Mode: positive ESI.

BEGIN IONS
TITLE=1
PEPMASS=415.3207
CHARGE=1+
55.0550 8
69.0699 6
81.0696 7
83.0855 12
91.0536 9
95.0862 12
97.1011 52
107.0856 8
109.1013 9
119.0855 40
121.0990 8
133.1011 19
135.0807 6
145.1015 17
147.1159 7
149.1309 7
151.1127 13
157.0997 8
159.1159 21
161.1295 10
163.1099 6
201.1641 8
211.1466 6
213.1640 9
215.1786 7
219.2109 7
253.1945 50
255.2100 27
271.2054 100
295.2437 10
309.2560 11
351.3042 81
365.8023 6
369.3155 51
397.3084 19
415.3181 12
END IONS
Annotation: Ion formula C27H43O3+; adduct and structure open. Estimated probability 1.00.
Fragment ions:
  415.3181 C27H43O3+ (precursor)
  369.3155 C26H41O+ (loss of CH2O2)
  351.3042 C26H39+ (loss of CH2O2 + H2O)
  271.2054 C19H27O+
  255.2100 C19H27+
  253.1945 C19H25+
  219.2109 C16H27+
  215.1786 C16H23+
  213.1640 C16H21+
  201.1641 C15H21+
  159.1159 C12H15+
  147.1159 C11H15+
  145.1015 C11H13+
  135.0807 C9H11O+
  133.1011 C10H13+
  119.0855 C9H11+
  109.1013 C8H13+
  107.0856 C8H11+
  97.1011 C7H13+
  95.0862 C7H11+
  91.0536 C7H7+
  83.0855 C6H11+
  81.0696 C6H9+
  69.0699 C5H9+
  55.0550 C4H7+

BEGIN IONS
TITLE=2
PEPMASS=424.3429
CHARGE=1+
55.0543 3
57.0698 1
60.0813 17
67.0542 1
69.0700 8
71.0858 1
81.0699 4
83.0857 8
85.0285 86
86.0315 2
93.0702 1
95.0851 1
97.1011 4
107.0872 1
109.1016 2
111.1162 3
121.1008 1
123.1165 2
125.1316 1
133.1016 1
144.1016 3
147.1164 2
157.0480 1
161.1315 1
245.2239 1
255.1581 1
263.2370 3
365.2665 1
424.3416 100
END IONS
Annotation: Ion formula C25H46NO4+; adduct and structure open. Likely class: Fatty Acyls. Estimated probability 1.00.
Fragment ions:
  424.3416 C25H46NO4+ (precursor)
  97.1011 C7H13+
  85.0285 C4H5O2+
  83.0857 C6H11+
  81.0699 C6H9+
  69.0700 C5H9+
  60.0813 C3H10N+

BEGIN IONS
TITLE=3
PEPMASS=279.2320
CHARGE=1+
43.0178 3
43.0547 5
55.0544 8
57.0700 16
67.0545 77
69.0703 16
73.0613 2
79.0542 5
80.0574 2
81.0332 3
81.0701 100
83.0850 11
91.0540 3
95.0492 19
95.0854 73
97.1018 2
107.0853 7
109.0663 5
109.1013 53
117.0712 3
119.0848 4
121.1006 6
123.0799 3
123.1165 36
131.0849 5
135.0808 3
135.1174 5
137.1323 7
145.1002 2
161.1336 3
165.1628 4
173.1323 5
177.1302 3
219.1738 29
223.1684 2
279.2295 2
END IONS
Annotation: Ion formula C18H31O2+; adduct and structure open. Likely class: Fatty Acyls. Estimated probability 1.00.
Fragment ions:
  279.2295 C18H31O2+ (precursor)
  219.1738 C15H23O+ (loss of C3H8O)
  137.1323 C10H17+
  135.1174 C10H15+
  131.0849 C10H11+
  123.1165 C9H15+
  121.1006 C9H13+
  119.0848 C9H11+
  109.1013 C8H13+
  107.0853 C8H11+
  95.0854 C7H11+
  95.0492 C6H7O+
  83.0850 C6H11+
  81.0701 C6H9+
  79.0542 C6H7+
  69.0703 C5H9+
  67.0545 C5H7+
  57.0700 C4H9+
  55.0544 C4H7+
  43.0547 C3H7+

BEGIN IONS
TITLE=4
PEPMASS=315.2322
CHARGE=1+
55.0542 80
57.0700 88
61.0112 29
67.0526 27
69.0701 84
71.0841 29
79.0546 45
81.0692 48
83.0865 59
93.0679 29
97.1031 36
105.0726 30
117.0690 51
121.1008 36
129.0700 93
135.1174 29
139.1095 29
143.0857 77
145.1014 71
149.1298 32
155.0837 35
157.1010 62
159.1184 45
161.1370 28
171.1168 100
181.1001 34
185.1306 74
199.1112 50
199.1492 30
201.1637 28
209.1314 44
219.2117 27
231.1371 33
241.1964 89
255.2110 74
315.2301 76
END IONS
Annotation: Ion formula C21H31O2+; adduct and structure open. Estimated probability 1.00.
Fragment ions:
  315.2301 C21H31O2+ (precursor)
  255.2110 C19H27+ (loss of C2H4O2)
  231.1371 C15H19O2+ (loss of C6H12)
  201.1637 C15H21+
  199.1112 C14H15O+
  171.1168 C13H15+
  157.1010 C12H13+
  145.1014 C11H13+
  143.0857 C11H11+
  135.1174 C10H15+
  129.0700 C10H9+
  121.1008 C9H13+
  117.0690 C9H9+
  81.0692 C6H9+
  79.0546 C6H7+
  69.0701 C5H9+
  57.0700 C4H9+
  55.0542 C4H7+

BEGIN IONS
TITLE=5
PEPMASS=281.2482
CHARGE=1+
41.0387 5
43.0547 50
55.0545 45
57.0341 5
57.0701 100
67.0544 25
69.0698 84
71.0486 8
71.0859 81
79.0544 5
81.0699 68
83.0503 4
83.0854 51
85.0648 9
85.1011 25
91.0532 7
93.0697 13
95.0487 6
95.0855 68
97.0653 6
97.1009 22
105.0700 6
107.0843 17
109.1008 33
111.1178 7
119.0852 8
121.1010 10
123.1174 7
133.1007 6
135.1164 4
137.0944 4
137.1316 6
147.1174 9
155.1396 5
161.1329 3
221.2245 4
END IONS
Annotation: Ion formula C18H33O2+; adduct and structure open. Likely class: Fatty Acyls. Estimated probability 1.00.
Fragment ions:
  147.1174 C11H15+
  137.1316 C10H17+
  135.1164 C10H15+
  133.1007 C10H13+
  123.1174 C9H15+
  121.1010 C9H13+
  119.0852 C9H11+
  109.1008 C8H13+
  105.0700 C8H9+
  97.1009 C7H13+
  97.0653 C6H9O+
  95.0855 C7H11+
  95.0487 C6H7O+
  93.0697 C7H9+
  91.0532 C7H7+
  85.1011 C6H13+
  85.0648 C5H9O+
  83.0854 C6H11+
  81.0699 C6H9+
  79.0544 C6H7+
  71.0859 C5H11+
  71.0486 C4H7O+
  69.0698 C5H9+
  67.0544 C5H7+
  57.0701 C4H9+
  57.0341 C3H5O+
  55.0545 C4H7+
  43.0547 C3H7+
  41.0387 C3H5+

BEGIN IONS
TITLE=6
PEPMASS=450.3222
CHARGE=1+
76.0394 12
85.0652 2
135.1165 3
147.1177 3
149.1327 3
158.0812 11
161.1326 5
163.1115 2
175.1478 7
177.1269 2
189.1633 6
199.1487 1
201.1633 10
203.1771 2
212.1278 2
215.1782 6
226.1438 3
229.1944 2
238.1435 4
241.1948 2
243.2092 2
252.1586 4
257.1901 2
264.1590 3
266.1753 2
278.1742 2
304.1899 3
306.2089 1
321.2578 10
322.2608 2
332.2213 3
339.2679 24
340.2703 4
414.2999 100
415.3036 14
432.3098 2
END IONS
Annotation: Neutral formula C26H43NO5 ([M+H]+); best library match Glycoursodeoxycholic acid, SMILES CC(CCC(=O)NCC(=O)O)C1CCC2C3C(O)CC4CC(O)CCC4(C)C3CCC12C. Could also be glycodeoxycholic acid (CC(CCC(=O)NCC(=O)O)C1CCC2C3CCC4CC(O)CCC4(C)C3CC(O)C12C). Class: Lipids and lipid-like molecules > Steroids and steroid derivatives.
Fragment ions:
  414.2999 C26H40NO3+ (loss of 2 H2O)
  339.2679 C24H35O+
  321.2578 C24H33+
  304.1899 C18H26NO3+
  264.1590 C15H22NO3+
  252.1586 C14H22NO3+
  238.1435 C13H20NO3+
  229.1944 C17H25+
  226.1438 C12H20NO3+
  212.1278 C11H18NO3+
  201.1633 C15H21+
  189.1633 C14H21+
  175.1478 C13H19+
  161.1326 C12H17+
  158.0812 C7H12NO3+
  149.1327 C11H17+
  135.1165 C10H15+
  76.0394 C2H6NO2+

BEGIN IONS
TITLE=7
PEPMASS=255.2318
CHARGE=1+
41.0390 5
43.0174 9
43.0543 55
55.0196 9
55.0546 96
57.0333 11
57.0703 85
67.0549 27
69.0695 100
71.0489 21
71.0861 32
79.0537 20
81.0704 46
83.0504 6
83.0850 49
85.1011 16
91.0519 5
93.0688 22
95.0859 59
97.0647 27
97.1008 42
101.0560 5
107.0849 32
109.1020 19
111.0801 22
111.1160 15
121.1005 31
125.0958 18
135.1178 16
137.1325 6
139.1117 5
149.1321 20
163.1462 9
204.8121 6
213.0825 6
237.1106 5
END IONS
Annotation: Ion formula C16H31O2+; adduct and structure open. Likely class: Fatty Acyls. Estimated probability 1.00.
Fragment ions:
  139.1117 C9H15O+
  137.1325 C10H17+
  125.0958 C8H13O+
  121.1005 C9H13+
  111.1160 C8H15+
  111.0801 C7H11O+
  109.1020 C8H13+
  107.0849 C8H11+
  97.1008 C7H13+
  97.0647 C6H9O+
  95.0859 C7H11+
  85.1011 C6H13+
  83.0850 C6H11+
  81.0704 C6H9+
  79.0537 C6H7+
  71.0861 C5H11+
  71.0489 C4H7O+
  69.0695 C5H9+
  67.0549 C5H7+
  57.0703 C4H9+
  57.0333 C3H5O+
  55.0546 C4H7+
  43.0543 C3H7+
  43.0174 C2H3O+
  41.0390 C3H5+

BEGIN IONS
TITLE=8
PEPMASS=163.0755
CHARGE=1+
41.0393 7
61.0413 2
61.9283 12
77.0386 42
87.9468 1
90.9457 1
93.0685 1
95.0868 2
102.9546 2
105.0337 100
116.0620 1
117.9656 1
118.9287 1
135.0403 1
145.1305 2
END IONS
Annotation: Ion formula C10H11O2+; adduct and structure open. Estimated probability 1.00.
Fragment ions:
  105.0337 C7H5O+ (loss of C3H6O)
  77.0386 C6H5+ (loss of C4H6O2)
  41.0393 C3H5+
Chance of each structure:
  Allyl benzoate, C=CCOC(=O)c1ccccc1 as [M+H]+ 32%
  Benzoylacetone, CC(=O)CC(=O)c1ccccc1 as [M+H]+ 7%
  cyclopropyl benzoate, O=C(OC1CC1)c1ccccc1 as [M+H]+ 4%
  3-hydroxypropyl benzoate, O=C(OCCCO)c1ccccc1 as [M+H-H2O]+ 3%
  2-hydroxypropyl benzoate, CC(O)COC(=O)c1ccccc1 as [M+H-H2O]+ 3%
  not listed 51%

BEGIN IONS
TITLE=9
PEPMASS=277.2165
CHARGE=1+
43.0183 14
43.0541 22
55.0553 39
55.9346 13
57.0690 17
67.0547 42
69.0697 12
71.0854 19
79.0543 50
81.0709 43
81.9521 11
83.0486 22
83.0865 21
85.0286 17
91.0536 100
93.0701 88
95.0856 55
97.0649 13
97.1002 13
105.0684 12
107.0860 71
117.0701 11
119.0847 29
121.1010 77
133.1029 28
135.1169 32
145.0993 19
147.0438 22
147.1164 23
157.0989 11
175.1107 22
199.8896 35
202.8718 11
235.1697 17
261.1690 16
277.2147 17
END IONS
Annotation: Ion formula C18H29O2+; adduct and structure open. Estimated probability 1.00.
Fragment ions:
  277.2147 C18H29O2+ (precursor)
  235.1697 C15H23O2+ (loss of C3H6)
  175.1107 C12H15O+
  147.1164 C11H15+
  135.1169 C10H15+
  121.1010 C9H13+
  119.0847 C9H11+
  117.0701 C9H9+
  107.0860 C8H11+
  97.1002 C7H13+
  97.0649 C6H9O+
  95.0856 C7H11+
  93.0701 C7H9+
  91.0536 C7H7+
  85.0286 C4H5O2+
  83.0486 C5H7O+
  79.0543 C6H7+
  71.0854 C5H11+
  69.0697 C5H9+
  67.0547 C5H7+
  57.0690 C4H9+
  43.0541 C3H7+
  43.0183 C2H3O+

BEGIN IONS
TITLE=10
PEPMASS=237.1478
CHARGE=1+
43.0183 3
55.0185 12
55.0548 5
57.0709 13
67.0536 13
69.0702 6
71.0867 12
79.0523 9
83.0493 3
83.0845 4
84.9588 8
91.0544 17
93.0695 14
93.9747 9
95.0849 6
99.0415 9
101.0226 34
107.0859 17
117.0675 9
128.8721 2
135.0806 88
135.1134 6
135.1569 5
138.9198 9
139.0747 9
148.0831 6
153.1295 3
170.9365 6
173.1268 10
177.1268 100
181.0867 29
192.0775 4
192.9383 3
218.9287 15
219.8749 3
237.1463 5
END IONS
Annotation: Ion formula C14H21O3+; adduct and structure open. Estimated probability 0.95.
Fragment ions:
  237.1463 C14H21O3+ (precursor)
  181.0867 C10H13O3+ (loss of C4H8)
  177.1268 C12H17O+ (loss of C2H4O2)
  139.0747 C8H11O2+ (loss of C6H10O)
  135.0806 C9H11O+
  107.0859 C8H11+
  101.0226 C4H5O3+
  95.0849 C7H11+
  93.0695 C7H9+
  91.0544 C7H7+
  83.0845 C6H11+
  69.0702 C5H9+
  67.0536 C5H7+
  55.0548 C4H7+
  55.0185 C3H3O+

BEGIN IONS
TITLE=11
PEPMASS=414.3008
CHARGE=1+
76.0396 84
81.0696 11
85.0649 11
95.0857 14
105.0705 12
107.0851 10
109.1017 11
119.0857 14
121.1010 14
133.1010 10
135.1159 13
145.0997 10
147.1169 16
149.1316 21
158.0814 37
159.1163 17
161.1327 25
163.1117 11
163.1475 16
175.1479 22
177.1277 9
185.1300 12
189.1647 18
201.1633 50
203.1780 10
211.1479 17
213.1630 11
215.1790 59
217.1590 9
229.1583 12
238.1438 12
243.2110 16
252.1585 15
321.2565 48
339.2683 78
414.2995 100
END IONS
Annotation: Ion formula C26H40NO3+; adduct and structure open. Likely class: Steroids and steroid derivatives. Estimated probability 1.00.
Fragment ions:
  414.2995 C26H40NO3+ (precursor)
  339.2683 C24H35O+ (loss of C2H5NO2)
  321.2565 C24H33+ (loss of C2H7NO3)
  252.1585 C14H22NO3+
  243.2110 C18H27+
  238.1438 C13H20NO3+
  229.1583 C16H21O+
  217.1590 C15H21O+
  215.1790 C16H23+
  213.1630 C16H21+
  211.1479 C16H19+
  201.1633 C15H21+
  177.1277 C12H17O+
  175.1479 C13H19+
  163.1475 C12H19+
  163.1117 C11H15O+
  161.1327 C12H17+
  159.1163 C12H15+
  158.0814 C7H12NO3+
  149.1316 C11H17+
  147.1169 C11H15+
  135.1159 C10H15+
  133.1010 C10H13+
  121.1010 C9H13+
  119.0857 C9H11+
  109.1017 C8H13+
  107.0851 C8H11+
  105.0705 C8H9+
  95.0857 C7H11+
  85.0649 C5H9O+
  81.0696 C6H9+
  76.0396 C2H6NO2+

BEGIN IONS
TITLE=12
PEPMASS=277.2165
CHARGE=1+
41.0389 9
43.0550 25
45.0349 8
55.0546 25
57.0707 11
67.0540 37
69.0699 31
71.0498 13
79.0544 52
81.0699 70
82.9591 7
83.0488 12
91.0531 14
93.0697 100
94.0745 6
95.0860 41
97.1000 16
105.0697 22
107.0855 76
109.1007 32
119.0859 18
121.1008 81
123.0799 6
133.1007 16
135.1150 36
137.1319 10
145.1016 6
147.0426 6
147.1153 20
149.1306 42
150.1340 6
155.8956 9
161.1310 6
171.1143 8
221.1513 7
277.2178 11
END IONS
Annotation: Ion formula C18H29O2+; adduct and structure open. Likely class: Fatty Acyls. Estimated probability 1.00.
Fragment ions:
  277.2178 C18H29O2+ (precursor)
  145.1016 C11H13+
  137.1319 C10H17+
  133.1007 C10H13+
  123.0799 C8H11O+
  121.1008 C9H13+
  119.0859 C9H11+
  109.1007 C8H13+
  107.0855 C8H11+
  105.0697 C8H9+
  95.0860 C7H11+
  93.0697 C7H9+
  83.0488 C5H7O+
  81.0699 C6H9+
  79.0544 C6H7+
  71.0498 C4H7O+
  69.0699 C5H9+
  67.0540 C5H7+
  57.0707 C4H9+
  55.0546 C4H7+
  43.0550 C3H7+
  41.0389 C3H5+

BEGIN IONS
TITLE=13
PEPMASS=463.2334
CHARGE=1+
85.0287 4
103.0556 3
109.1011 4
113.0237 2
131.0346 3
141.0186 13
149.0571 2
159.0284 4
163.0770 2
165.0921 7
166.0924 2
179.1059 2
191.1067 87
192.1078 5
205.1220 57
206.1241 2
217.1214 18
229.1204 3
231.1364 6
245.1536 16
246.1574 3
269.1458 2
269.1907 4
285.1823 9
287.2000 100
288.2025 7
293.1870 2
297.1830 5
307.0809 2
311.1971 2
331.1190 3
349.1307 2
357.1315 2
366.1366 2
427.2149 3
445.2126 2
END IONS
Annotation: Ion formula C25H35O8+; adduct and structure open. Estimated probability 0.98.
Fragment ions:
  287.2000 C19H27O2+
  245.1536 C16H21O2+
  217.1214 C14H17O2+
  205.1220 C13H17O2+
  191.1067 C12H15O2+
  141.0186 C6H5O4+
  85.0287 C4H5O2+

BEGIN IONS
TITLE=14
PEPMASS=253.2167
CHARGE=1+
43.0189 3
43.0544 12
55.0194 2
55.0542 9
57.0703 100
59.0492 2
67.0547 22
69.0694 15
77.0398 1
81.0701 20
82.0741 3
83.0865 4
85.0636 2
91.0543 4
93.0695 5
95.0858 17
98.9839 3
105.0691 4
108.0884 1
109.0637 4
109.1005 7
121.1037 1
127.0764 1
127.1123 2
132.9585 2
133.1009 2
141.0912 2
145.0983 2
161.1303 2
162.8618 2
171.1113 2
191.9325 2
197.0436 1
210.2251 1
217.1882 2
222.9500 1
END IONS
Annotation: Ion formula C16H29O2+; adduct and structure open. Estimated probability 1.00.
Fragment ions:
  109.1005 C8H13+
  95.0858 C7H11+
  93.0695 C7H9+
  81.0701 C6H9+
  69.0694 C5H9+
  67.0547 C5H7+
  57.0703 C4H9+
  55.0542 C4H7+
  43.0544 C3H7+
Chance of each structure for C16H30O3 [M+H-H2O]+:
  9-Oxohexadecanoic acid, CCCCCCCC(=O)CCCCCCCC(=O)O 11%
  not listed 89%

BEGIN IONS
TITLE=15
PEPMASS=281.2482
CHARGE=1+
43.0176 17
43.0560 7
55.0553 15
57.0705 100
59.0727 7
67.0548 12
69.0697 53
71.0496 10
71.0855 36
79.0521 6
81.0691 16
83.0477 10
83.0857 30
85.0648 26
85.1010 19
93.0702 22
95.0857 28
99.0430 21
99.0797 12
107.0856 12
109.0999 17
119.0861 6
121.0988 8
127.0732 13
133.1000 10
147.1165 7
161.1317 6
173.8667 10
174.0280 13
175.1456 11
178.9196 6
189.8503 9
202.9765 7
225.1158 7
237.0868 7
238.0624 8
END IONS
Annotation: Ion formula C18H33O2+; adduct and structure open. Estimated probability 1.00.
Fragment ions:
  147.1165 C11H15+
  119.0861 C9H11+
  107.0856 C8H11+
  99.0797 C6H11O+
  95.0857 C7H11+
  93.0702 C7H9+
  85.1010 C6H13+
  85.0648 C5H9O+
  83.0857 C6H11+
  81.0691 C6H9+
  71.0855 C5H11+
  71.0496 C4H7O+
  69.0697 C5H9+
  67.0548 C5H7+
  57.0705 C4H9+
  43.0176 C2H3O+

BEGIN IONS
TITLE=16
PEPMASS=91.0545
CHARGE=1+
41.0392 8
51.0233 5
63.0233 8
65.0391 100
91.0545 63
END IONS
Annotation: Ion formula C7H7+; adduct and structure open. Estimated probability 0.99.
Fragment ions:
  91.0545 C7H7+ (precursor)
  65.0391 C5H5+ (loss of C2H2)
  63.0233 C5H3+ (loss of C2H4)
  51.0233 C4H3+ (loss of C3H4)
  41.0392 C3H5+ (loss of C4H2)

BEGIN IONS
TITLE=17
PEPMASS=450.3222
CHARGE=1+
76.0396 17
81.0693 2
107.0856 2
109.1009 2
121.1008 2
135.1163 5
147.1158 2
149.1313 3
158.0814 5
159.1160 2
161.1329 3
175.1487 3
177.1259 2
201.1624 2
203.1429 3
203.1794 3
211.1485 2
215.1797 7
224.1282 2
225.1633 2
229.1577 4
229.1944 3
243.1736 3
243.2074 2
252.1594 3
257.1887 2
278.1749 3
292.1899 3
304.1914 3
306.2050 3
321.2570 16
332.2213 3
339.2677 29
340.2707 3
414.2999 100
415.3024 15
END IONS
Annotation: [M+H]+ of C26H43NO5: Glycoursodeoxycholic acid, CC(CCC(=O)NCC(=O)O)C1CCC2C3C(O)CC4CC(O)CCC4(C)C3CCC12C, or an isomer much like it. Likely class: Steroids and steroid derivatives. Estimated probability 0.97.
Fragment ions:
  414.2999 C26H40NO3+ (loss of 2 H2O)
  339.2677 C24H35O+
  321.2570 C24H33+
  215.1797 C16H23+
  158.0814 C7H12NO3+
  135.1163 C10H15+
  76.0396 C2H6NO2+
Chance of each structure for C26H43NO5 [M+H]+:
  glycodeoxycholic acid, CC(CCC(=O)NCC(=O)O)C1CCC2C3CCC4CC(O)CCC4(C)C3CC(O)C12C 30%
  Glycoursodeoxycholic acid, CC(CCC(=O)NCC(=O)O)C1CCC2C3C(O)CC4CC(O)CCC4(C)C3CCC12C 11%
  not listed 59%

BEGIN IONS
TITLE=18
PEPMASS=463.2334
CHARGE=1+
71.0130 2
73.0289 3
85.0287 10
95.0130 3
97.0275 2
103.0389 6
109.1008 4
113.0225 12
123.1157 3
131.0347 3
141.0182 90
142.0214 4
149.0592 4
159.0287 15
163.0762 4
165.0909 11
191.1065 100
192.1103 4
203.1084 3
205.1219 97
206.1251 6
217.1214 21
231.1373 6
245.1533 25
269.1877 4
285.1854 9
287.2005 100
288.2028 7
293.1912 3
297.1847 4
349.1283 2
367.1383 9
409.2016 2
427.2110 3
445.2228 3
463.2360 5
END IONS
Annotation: Ion formula C25H35O8+; adduct and structure open. Estimated probability 0.98.
Fragment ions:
  463.2360 C25H35O8+ (precursor)
  367.1383 C18H23O8+ (loss of C7H12)
  297.1847 C20H25O2+
  287.2005 C19H27O2+
  285.1854 C19H25O2+
  245.1533 C16H21O2+
  231.1373 C15H19O2+
  217.1214 C14H17O2+
  205.1219 C13H17O2+
  191.1065 C12H15O2+
  165.0909 C10H13O2+
  163.0762 C10H11O2+
  159.0287 C6H7O5+
  141.0182 C6H5O4+
  113.0225 C5H5O3+
  103.0389 C4H7O3+
  85.0287 C4H5O2+

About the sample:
Species: Homo sapiens
Acquired on: 6545 Q-TOF LC/MS
Study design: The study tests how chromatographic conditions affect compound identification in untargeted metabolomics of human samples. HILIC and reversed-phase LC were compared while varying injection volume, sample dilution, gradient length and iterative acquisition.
Dose: 10 uL injection
Dataset: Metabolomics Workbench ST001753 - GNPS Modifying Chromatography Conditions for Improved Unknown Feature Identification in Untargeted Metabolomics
